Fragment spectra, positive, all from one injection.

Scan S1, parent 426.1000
s (50-100%)	179.048 [C5H11N2O3S+], 76.022 [C2H6NS+], 84.045 [C4H6NO+], 136.062 [C4H10NO4+]
m (10-50%)	162.022 [C5H8NO3S+], 189.032, 249.053, 308.090, 116.017 [C4H6NOS+], 119.016 [C4H7O2S+], 85.011 [C4H5S+], 130.050 [C5H8NO3+], 205.064 [C7H13N2O3S+], 70.066 [C4H8N+]
Annotation: C14H24N3O8S2+; most likely C14H23N3O8S2 as [M+H]+. No structure assigned. Estimated probability 0.91. tR 72 s.
Structure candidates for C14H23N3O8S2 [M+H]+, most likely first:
  CSC(CC(=O)O)SCC(NC(=O)CCC(N)C(=O)O)C(=O)NCC(=O)O (in silico) (22%)
  not listed (78%)

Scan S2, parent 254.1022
s (50-100%)	81.070 [C6H9+], 254.101 [C12H16NO5+ precursor], 69.070 [C5H9+], 81.034 [C5H5O+], 57.071 [C4H9+], 95.086 [C7H11+], 67.055 [C5H7+], 55.055 [C4H7+], 120.081 [C8H10N+]
m (10-50%)	93.070 [C7H9+], 83.086 [C6H11+], 70.066 [C4H8N+], 97.101 [C7H13+], 109.101 [C8H13+]
Annotation: Level 4: C12H16NO5+. tR 87 s.

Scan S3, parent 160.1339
s (50-100%)	114.128 [C7H16N+ (loss of CH2O2)]
m (10-50%)	118.065, 69.070 [C5H9+ (loss of C3H9NO2)]
w (0-10%)	114.092 [C6H12NO+ (loss of C2H6O)], 86.097 [C5H12N+ (loss of C3H6O2)], 55.055 [C4H7+], 115.131, 132.081, 72.081 [C4H10N+ (loss of C4H8O2)], 55.935
Annotation: Ion formula C8H18NO2+; adduct and structure open. Likely class: Carboxylic acids and derivatives. Estimated probability 1.00. tR 134 s.

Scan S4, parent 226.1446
s (50-100%)	109.101 [C8H13+]
m (10-50%)	76.040 [C2H6NO2+], 81.070 [C6H9+], 67.055 [C5H7+], 123.117 [C9H15+], 226.143 [C12H20NO3+ precursor], 180.138 [C11H18NO+ (loss of CH2O2)], 69.070 [C5H9+], 151.112 [C10H15O+ (loss of C2H5NO2)], 166.050, 107.086 [C8H11+]
w (0-10%)	110.105, 158.081 [C7H12NO3+ (loss of C5H8)], 95.086 [C7H11+]
Annotation: Ion formula C12H20NO3+; adduct and structure open. Likely class: Carboxylic acids and derivatives. Estimated probability 1.00. tR 137 s.

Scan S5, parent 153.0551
s (50-100%)	111.044 [C6H7O2+ (loss of C2H2O)], 125.060 [C7H9O2+ (loss of CO)]
m (10-50%)	110.035, 65.039 [C5H5+ (loss of C3H4O3)], 153.054 [C8H9O3+ precursor], 93.034 [C6H5O+ (loss of C2H4O2)], 109.065 [C7H9O+ (loss of CO2)], 113.964, 72.938, 151.061
w (0-10%)	79.055 [C6H7+ (loss of C2H2O3)], 81.070 [C6H9+ (loss of C2O3)], 93.070, 128.045
Annotation: Ion formula C8H9O3+; adduct and structure open. Estimated probability 0.99. tR 139 s.
Structure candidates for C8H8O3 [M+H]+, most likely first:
  Vanillin, COc1cc(C=O)ccc1O (6%)
  6-ethenyl-4-methoxypyran-2-one, C=Cc1cc(OC)cc(=O)o1 (6%)
  Ortho-Vanillin, COc1cccc(C=O)c1O (4%)
  not listed (84%)

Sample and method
Sample origin: Mus musculus
Instrument: Q Exactive Plus
Preparation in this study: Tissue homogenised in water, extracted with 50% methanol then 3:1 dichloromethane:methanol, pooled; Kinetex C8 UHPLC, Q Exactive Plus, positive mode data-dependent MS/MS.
Treatment: uninfected, no treatment
Health: healthy
Time: 17 days after infection
Method: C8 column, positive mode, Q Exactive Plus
Material: liver
Strain: C3H/HeJ
Project: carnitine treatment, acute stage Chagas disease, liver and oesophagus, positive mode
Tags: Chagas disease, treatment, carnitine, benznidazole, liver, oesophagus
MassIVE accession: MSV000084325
